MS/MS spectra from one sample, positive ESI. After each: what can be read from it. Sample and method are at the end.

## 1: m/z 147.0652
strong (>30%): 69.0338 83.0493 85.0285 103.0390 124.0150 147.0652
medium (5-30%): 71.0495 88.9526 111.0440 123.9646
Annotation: Ion formula C6H11O4+; adduct and structure open. May be an in-source fragment. Retention 0.1 min.
Fragment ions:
69.0338 C4H5O+
71.0495 C4H7O+
83.0493 C5H7O+
85.0285 C4H5O2+
103.0390 C4H7O3+
111.0440 C6H7O2+
147.0652 C6H11O4+ (precursor)

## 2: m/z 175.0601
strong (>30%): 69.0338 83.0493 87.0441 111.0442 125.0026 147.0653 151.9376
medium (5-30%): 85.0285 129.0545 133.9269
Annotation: Ion formula C7H11O5+; adduct and structure open. Retention 0.1 min.
Fragment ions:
69.0338 C4H5O+
83.0493 C5H7O+
85.0285 C4H5O2+
87.0441 C4H7O2+
111.0442 C6H7O2+
129.0545 C6H9O3+
147.0653 C6H11O4+
Structure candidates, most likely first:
O=COC1COC2C(O)COC12 as [M+H]+, p=0.29
O=COC(CO)C1OCC(O)C1O as [M+H-H2O]+, p=0.06
[2-(3,4-dihydroxyoxolan-2-yl)-2-hydroxyethyl] formate, O=COCC(O)C1OCC(O)C1O as [M+H-H2O]+, p=0.03
not listed, p=0.62

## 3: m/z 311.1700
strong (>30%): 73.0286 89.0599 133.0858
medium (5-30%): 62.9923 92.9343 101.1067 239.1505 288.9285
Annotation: Likely formula C13H26O8 ([M+H]+, ion C13H27O8+). Retention 0.1 min.
Fragment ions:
73.0286 C3H5O2+
89.0599 C4H9O2+
133.0858 C6H13O3+
239.1505 C10H23O6+
Structure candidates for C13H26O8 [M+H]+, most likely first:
O=COCCOCCOCCOCCOCCOCCO, p=0.58
O=C(O)CCOCCOCCOCCOCCOCCO, p=0.03
not listed, p=0.39

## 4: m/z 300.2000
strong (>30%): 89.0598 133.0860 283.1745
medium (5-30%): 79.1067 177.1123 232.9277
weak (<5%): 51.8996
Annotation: Hexaethylene glycol, OCCOCCOCCOCCOCCOCCO; C12H26O7, [M+NH4]+. No standard was run. Likely class: Organooxygen compounds. Retention 0.1 min.
Fragment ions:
89.0598 C4H9O2+ from *CCOCCO
133.0860 C6H13O3+ from *CCOCCOCCO
283.1745 C12H27O7+
Structure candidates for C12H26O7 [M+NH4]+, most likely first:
Hexaethylene glycol, OCCOCCOCCOCCOCCOCCO, p=0.93
not listed, p=0.07

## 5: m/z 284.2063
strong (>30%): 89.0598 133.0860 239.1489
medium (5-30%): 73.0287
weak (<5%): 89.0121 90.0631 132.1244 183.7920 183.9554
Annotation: Likely formula C12H26O6 ([M+NH4]+, ion C12H30NO6+). Retention 0.2 min.
Fragment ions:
73.0287 C3H5O2+
89.0598 C4H9O2+
133.0860 C6H13O3+
239.1489 C10H23O6+
Structure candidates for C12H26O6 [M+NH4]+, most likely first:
3,6,9,12,15-Pentaoxaheptadecan-1-ol, CCOCCOCCOCCOCCOCCO, p=0.54
not listed, p=0.46

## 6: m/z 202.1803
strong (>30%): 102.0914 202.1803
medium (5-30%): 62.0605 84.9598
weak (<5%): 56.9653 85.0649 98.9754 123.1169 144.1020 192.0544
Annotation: Formula C11H23NO2, ion [M+H]+. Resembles 4-Hydroxy-1-(2-hydroxyethyl)-2,2,6,6-tetramethylpiperidine (CC1(C)CC(O)CC(C)(C)N1CCO) but not peak for peak; possibly an isomer. Retention 0.3 min.
Fragment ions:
62.0605 C2H8NO+
85.0649 C5H9O+
102.0914 C5H12NO+
123.1169 C9H15+
202.1803 C11H24NO2+ (precursor)

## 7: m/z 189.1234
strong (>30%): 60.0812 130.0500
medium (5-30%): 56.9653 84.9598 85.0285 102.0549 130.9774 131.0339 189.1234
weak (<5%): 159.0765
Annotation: Ion formula C8H17N2O3+; adduct and structure open. Retention 0.3 min.
Fragment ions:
60.0812 C3H10N+
85.0285 C4H5O2+
102.0549 C4H8NO2+
130.0500 C5H8NO3+
159.0765 C6H11N2O3+
189.1234 C8H17N2O3+ (precursor)
Structure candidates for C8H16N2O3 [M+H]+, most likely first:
DIBOA tetrahexose, C[N+](C)(C)C(CCC(N)=O)C(=O)[O-], p=0.23
(3-carboxy-2-formamidopropyl)-trimethylazanium, C[N+](C)(C)CC(CC(=O)[O-])NC=O, p=0.04
not listed, p=0.73

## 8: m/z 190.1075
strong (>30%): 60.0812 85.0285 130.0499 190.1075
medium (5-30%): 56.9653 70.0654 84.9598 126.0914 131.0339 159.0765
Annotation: Ion formula C8H16NO4+; adduct and structure open. Retention 0.3 min.
Fragment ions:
60.0812 C3H10N+
70.0654 C4H8N+
85.0285 C4H5O2+
126.0914 C7H12NO+
130.0499 C5H8NO3+
131.0339 C5H7O4+
190.1075 C8H16NO4+ (precursor)

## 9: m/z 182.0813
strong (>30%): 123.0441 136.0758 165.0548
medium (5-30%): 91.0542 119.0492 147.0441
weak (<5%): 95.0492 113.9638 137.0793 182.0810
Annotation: Putatively Tyrosine (C9H11NO3, [M+H]+): NC(Cc1ccc(O)cc1)C(=O)O. Retention 0.4 min.
Fragment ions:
91.0542 C7H7+
95.0492 C6H7O+
119.0492 C8H7O+
123.0441 C7H7O2+
136.0758 C8H10NO+
147.0441 C9H7O2+
165.0548 C9H9O3+
182.0810 C9H12NO3+ (precursor)

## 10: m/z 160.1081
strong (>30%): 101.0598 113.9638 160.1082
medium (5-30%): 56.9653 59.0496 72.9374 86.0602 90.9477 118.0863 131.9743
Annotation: Likely formula C6H13N3O2 ([M+H]+, ion C6H14N3O2+). Retention 0.4 min.
Fragment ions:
59.0496 C3H7O+
86.0602 C4H8NO+
101.0598 C5H9O2+
118.0863 C5H12NO2+
160.1082 C6H14N3O2+ (precursor)
Structure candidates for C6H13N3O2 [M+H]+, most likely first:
Guanidinobutyric acid methyl ester, COC(=O)CCCNC(=N)N, p=0.36
not listed, p=0.64

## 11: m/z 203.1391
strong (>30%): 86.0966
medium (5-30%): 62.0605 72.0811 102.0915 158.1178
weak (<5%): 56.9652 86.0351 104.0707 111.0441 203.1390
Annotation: Likely formula C9H18N2O3 ([M+H]+, ion C9H19N2O3+). Likely class: Carboxylic acids and derivatives. Retention 0.4 min.
Fragment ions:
62.0605 C2H8NO+
72.0811 C4H10N+
86.0966 C5H12N+
102.0915 C5H12NO+
111.0441 C6H7O2+
158.1178 C8H16NO2+
203.1390 C9H19N2O3+ (precursor)
Structure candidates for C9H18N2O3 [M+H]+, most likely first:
Leu-ala, CC(C)CC(N)C(=O)NC(C)C(=O)O, p=0.21
H-ile-ala-oh, CCC(C)C(N)C(=O)NC(C)C(=O)O, p=0.06
not listed, p=0.73

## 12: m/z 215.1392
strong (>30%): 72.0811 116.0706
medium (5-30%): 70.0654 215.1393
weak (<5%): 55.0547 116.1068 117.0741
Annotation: [M+H]+, C10H18N2O3, C(C)(C)C(N)C(=O)N1CCCC1C(=O)O, Valylproline [level 2]. Retention 0.4 min.
Fragment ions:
55.0547 C4H7+
70.0654 C4H8N+ pyrrolinium (proline/pyrrolidine immonium)
72.0811 C4H10N+ valine immonium
116.0706 C5H10NO2+ from *N1CCCC1C(=O)O
215.1393 C10H19N2O3+ (precursor)

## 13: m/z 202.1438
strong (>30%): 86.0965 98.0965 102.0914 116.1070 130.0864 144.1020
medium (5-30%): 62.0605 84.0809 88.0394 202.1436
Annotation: Likely formula C10H19NO3 ([M+H]+, ion C10H20NO3+). Likely class: Carboxylic acids and derivatives. Retention 0.5 min.
Fragment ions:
62.0605 C2H8NO+
84.0809 C5H10N+
86.0965 C5H12N+
88.0394 C3H6NO2+
98.0965 C6H12N+
102.0914 C5H12NO+
116.1070 C6H14NO+
130.0864 C6H12NO2+
144.1020 C7H14NO2+
202.1436 C10H20NO3+ (precursor)
Structure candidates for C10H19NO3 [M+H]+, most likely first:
CC(=O)CC(C)NC(C(=O)O)C(C)C, p=0.33
CCCC(NC(C)CC(C)=O)C(=O)O (in silico), p=0.05
CC(=O)CCNC(CC(C)C)C(=O)O (in silico), p=0.04
not listed, p=0.58

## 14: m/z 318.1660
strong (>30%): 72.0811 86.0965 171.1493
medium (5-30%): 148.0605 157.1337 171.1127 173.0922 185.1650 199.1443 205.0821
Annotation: Likely formula C13H23N3O6 ([M+H]+, ion C13H24N3O6+). Retention 0.5 min.
Fragment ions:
72.0811 C4H10N+
86.0965 C5H12N+
148.0605 C5H10NO4+
157.1337 C8H17N2O+
171.1127 C8H15N2O2+
171.1493 C9H19N2O+
173.0922 C7H13N2O3+
185.1650 C10H21N2O+
199.1443 C10H19N2O2+
205.0821 C7H13N2O5+
Structure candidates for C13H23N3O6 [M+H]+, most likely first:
Ala-Val-Glu, CC(N)C(=O)NC(C(=O)NC(CCC(=O)O)C(=O)O)C(C)C, p=0.09
Val-Ala-Glu, CC(NC(=O)C(N)C(C)C)C(=O)NC(CCC(=O)O)C(=O)O, p=0.07
Gly-Ile-Glu, CCC(C)C(NC(=O)CN)C(=O)NC(CCC(=O)O)C(=O)O, p=0.03
not listed, p=0.81

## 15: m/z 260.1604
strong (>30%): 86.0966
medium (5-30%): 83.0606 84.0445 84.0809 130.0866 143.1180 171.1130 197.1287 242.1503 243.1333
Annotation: Likely formula C11H21N3O4 ([M+H]+, ion C11H22N3O4+). Retention 0.5 min.
Fragment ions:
83.0606 C4H7N2+
84.0445 C4H6NO+
84.0809 C5H10N+
86.0966 C5H12N+
130.0866 C6H12NO2+
143.1180 C7H15N2O+
171.1130 C8H15N2O2+
197.1287 C10H17N2O2+
242.1503 C11H20N3O3+
243.1333 C11H19N2O4+
Structure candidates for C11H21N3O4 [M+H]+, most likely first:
Gln-Ile, CCC(C)C(NC(=O)C(N)CCC(N)=O)C(=O)O, p=0.13
Gln-Leu, CC(C)CC(NC(=O)C(N)CCC(N)=O)C(=O)O, p=0.04
not listed, p=0.83

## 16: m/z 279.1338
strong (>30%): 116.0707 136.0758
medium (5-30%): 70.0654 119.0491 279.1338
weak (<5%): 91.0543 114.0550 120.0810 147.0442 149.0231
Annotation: Level 2: tyrosyl-proline | C14H18N2O4 | [M+H]+ | NC(Cc1ccc(O)cc1)C(=O)N1CCCC1C(=O)O. Retention 0.6 min.
Fragment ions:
70.0654 C4H8N+ pyrrolinium (proline/pyrrolidine immonium)
91.0543 C7H7+ benzyl/tropylium
114.0550 C5H8NO2+ from *N1CCCC1C(=O)O
116.0707 C5H10NO2+ from *N1CCCC1C(=O)O
119.0491 C8H7O+
120.0810 C8H10N+ phenylalanine immonium
136.0758 C8H10NO+ tyrosine immonium
147.0442 C9H7O2+
149.0231 C8H5O3+
279.1338 C14H19N2O4+ (precursor)

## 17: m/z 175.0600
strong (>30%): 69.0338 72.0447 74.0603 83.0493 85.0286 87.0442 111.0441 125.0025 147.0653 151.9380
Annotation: Ion formula C7H11O5+; adduct and structure open. Retention 0.7 min.
Fragment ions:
69.0338 C4H5O+
83.0493 C5H7O+
85.0286 C4H5O2+
87.0442 C4H7O2+
111.0441 C6H7O2+
147.0653 C6H11O4+
Structure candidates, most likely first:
O=COC1COC2C(O)COC12 as [M+H]+, p=0.29
O=COC(CO)C1OCC(O)C1O as [M+H-H2O]+, p=0.06
[2-(3,4-dihydroxyoxolan-2-yl)-2-hydroxyethyl] formate, O=COCC(O)C1OCC(O)C1O as [M+H-H2O]+, p=0.03
not listed, p=0.62

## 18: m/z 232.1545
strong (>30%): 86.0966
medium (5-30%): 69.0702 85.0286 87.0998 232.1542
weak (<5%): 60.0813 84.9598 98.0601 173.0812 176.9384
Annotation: Ion formula C11H22NO4+; adduct and structure open. Retention 0.7 min.
Fragment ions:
69.0702 C5H9+
85.0286 C4H5O2+
86.0966 C5H12N+
173.0812 C8H13O4+
232.1542 C11H22NO4+ (precursor)

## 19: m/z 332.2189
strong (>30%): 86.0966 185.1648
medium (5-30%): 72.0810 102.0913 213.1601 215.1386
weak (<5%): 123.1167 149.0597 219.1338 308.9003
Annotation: Likely formula C15H29N3O5 ([M+H]+, ion C15H30N3O5+). Retention 0.7 min.
Fragment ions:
72.0810 C4H10N+
86.0966 C5H12N+
102.0913 C5H12NO+
185.1648 C10H21N2O+
213.1601 C11H21N2O2+
215.1386 C10H19N2O3+
Structure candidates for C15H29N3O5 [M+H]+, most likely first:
Leu-Val-Thr, CC(C)CC(N)C(=O)NC(C(=O)NC(C(=O)O)C(C)O)C(C)C, p=0.09
Val-Leu-Thr, CC(C)CC(NC(=O)C(N)C(C)C)C(=O)NC(C(=O)O)C(C)O, p=0.05
Ile-Val-Thr, CCC(C)C(N)C(=O)NC(C(=O)NC(C(=O)O)C(C)O)C(C)C, p=0.04
not listed, p=0.82

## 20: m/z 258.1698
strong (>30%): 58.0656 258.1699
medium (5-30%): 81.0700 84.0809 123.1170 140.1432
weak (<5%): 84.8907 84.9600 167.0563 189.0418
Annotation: Likely formula C13H23NO4 ([M+H]+, ion C13H24NO4+). Retention 0.8 min.
Fragment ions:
58.0656 C3H8N+
81.0700 C6H9+
84.0809 C5H10N+
123.1170 C9H15+
140.1432 C9H18N+
258.1699 C13H24NO4+ (precursor)
Structure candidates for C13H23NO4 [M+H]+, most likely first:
4-oxo-4-(2,2,6,6-tetramethylpiperidin-4-yl)oxybutanoic acid, CC1(C)CC(OC(=O)CCC(=O)O)CC(C)(C)N1, p=0.39
COC(=O)CC(=O)OC1CC(C)(C)NC(C)(C)C1, p=0.07
not listed, p=0.54

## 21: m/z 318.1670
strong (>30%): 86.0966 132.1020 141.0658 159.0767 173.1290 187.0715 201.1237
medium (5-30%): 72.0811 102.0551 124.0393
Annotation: Likely formula C13H23N3O6 ([M+H]+, ion C13H24N3O6+). Retention 0.8 min.
Fragment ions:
72.0811 C4H10N+
86.0966 C5H12N+
102.0551 C4H8NO2+
124.0393 C6H6NO2+
132.1020 C6H14NO2+
141.0658 C6H9N2O2+
159.0767 C6H11N2O3+
173.1290 C8H17N2O2+
187.0715 C7H11N2O4+
201.1237 C9H17N2O3+

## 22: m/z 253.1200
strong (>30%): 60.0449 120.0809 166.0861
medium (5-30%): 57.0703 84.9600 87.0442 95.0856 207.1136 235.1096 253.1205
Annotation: Ser-phe, NC(CO)C(=O)NC(Cc1ccccc1)C(=O)O or a close isomer (C12H16N2O4, [M+H]+). Likely class: Carboxylic acids and derivatives. Retention 0.8 min.
Fragment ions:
57.0703 C4H9+
60.0449 C2H6NO+
87.0442 C4H7O2+
95.0856 C7H11+
120.0809 C8H10N+
166.0861 C9H12NO2+
207.1136 C11H15N2O2+
253.1205 C12H17N2O4+ (precursor)
Structure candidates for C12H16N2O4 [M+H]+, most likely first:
Ser-phe, NC(CO)C(=O)NC(Cc1ccccc1)C(=O)O, p=0.92
not listed, p=0.08

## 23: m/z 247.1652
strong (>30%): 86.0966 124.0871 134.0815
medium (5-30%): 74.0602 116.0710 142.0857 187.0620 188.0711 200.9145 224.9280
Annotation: Likely formula C11H22N2O4 ([M+H]+, ion C11H23N2O4+). Retention 0.9 min.
Fragment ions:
74.0602 C3H8NO+
86.0966 C5H12N+
116.0710 C5H10NO2+
134.0815 C5H12NO3+
142.0857 C7H12NO2+

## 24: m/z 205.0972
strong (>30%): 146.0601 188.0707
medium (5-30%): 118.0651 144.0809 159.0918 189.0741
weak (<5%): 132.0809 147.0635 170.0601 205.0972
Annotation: [M+H]+, C11H12N2O2, NC(Cc1c[nH]c2ccccc12)C(=O)O, Tryptophan [level 2] Could also be O=C(O)CNCc1c[nH]c2ccccc12. Retention 1.0 min.
Fragment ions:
118.0651 C8H8N+
132.0809 C9H10N+
144.0809 C10H10N+
146.0601 C9H8NO+
159.0918 C10H11N2+
170.0601 C11H8NO+
188.0707 C11H10NO2+
205.0972 C11H13N2O2+ (precursor)

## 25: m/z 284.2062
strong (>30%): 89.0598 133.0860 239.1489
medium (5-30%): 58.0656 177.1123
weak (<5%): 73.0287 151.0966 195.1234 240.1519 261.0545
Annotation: Likely formula C12H26O6 ([M+NH4]+, ion C12H30NO6+). Likely class: Organooxygen compounds. Retention 1.0 min.
Fragment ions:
89.0598 C4H9O2+
133.0860 C6H13O3+
195.1234 C8H19O5+
239.1489 C10H23O6+
Structure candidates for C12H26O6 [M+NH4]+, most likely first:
3,6,9,12,15-Pentaoxaheptadecan-1-ol, CCOCCOCCOCCOCCOCCO, p=0.54
not listed, p=0.46

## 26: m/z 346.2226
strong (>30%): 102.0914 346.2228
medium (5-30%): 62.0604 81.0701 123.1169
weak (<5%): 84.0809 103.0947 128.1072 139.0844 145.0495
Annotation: Likely formula C17H31NO6 ([M+H]+, ion C17H32NO6+). Retention 1.1 min.
Fragment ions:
62.0604 C2H8NO+
81.0701 C6H9+
102.0914 C5H12NO+
123.1169 C9H15+
145.0495 C6H9O4+
346.2228 C17H32NO6+ (precursor)
Structure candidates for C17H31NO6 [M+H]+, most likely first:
CC1(C)CC(OC(=O)CCC(=O)OCCO)CC(C)(C)N1CCO (in silico), p=0.16
CC1(C)CC(OCCOC(=O)CCC(=O)O)CC(C)(C)N1CCO (in silico), p=0.05
not listed, p=0.79

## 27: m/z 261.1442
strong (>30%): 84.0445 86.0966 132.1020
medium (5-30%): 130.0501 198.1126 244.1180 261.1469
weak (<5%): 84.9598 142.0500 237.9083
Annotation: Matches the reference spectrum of gamma-Glutamylleucine. Formula C11H20N2O5, ion [M+H]+, structure CC(C)CC(NC(=O)CCC(N)C(=O)O)C(=O)O. No standard was run, so an isomer is possible. Retention 1.1 min.
Fragment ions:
84.0445 C4H6NO+
86.0966 C5H12N+
130.0501 C5H8NO3+
132.1020 C6H14NO2+
142.0500 C6H8NO3+
198.1126 C10H16NO3+
244.1180 C11H18NO5+
261.1469 C11H21N2O5+ (precursor)

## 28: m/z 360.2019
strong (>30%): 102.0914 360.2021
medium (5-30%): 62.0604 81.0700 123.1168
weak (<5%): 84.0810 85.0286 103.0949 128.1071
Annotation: Likely formula C17H29NO7 ([M+H]+, ion C17H30NO7+). Retention 1.2 min.
Fragment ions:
62.0604 C2H8NO+
81.0700 C6H9+
102.0914 C5H12NO+
123.1168 C9H15+
360.2021 C17H30NO7+ (precursor)
Structure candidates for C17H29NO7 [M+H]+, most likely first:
CC1(C)CC(OC(=O)CC(CC(=O)O)C(=O)O)CC(C)(C)N1CCO (in silico), p=0.13
not listed, p=0.87

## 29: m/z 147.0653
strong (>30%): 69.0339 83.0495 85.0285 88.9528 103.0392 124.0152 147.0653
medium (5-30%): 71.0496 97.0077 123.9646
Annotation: Ion formula C6H11O4+; adduct and structure open. May be an in-source fragment. Retention 1.3 min.
Fragment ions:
69.0339 C4H5O+
71.0496 C4H7O+
83.0495 C5H7O+
85.0285 C4H5O2+
103.0392 C4H7O3+
147.0653 C6H11O4+ (precursor)

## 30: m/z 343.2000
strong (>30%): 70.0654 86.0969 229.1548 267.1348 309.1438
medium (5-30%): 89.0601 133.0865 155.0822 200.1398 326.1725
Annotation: Likely formula C15H26N4O5 ([M+H]+, ion C15H27N4O5+). Retention 1.3 min.
Fragment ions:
70.0654 C4H8N+
86.0969 C5H12N+
89.0601 C4H9O2+
133.0865 C6H13O3+
155.0822 C7H11N2O2+
200.1398 C9H18N3O2+
229.1548 C11H21N2O3+
267.1348 C13H19N2O4+
326.1725 C15H24N3O5+

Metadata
Source given for the study: environmental samples
MS platform: Q Exactive
Preparation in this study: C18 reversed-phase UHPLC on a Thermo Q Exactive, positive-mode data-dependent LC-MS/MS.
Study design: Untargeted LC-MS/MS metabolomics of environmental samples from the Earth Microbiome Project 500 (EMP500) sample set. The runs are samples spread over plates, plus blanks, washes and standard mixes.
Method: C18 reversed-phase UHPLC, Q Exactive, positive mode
Dataset: EMP 500 Metabolomics
MassIVE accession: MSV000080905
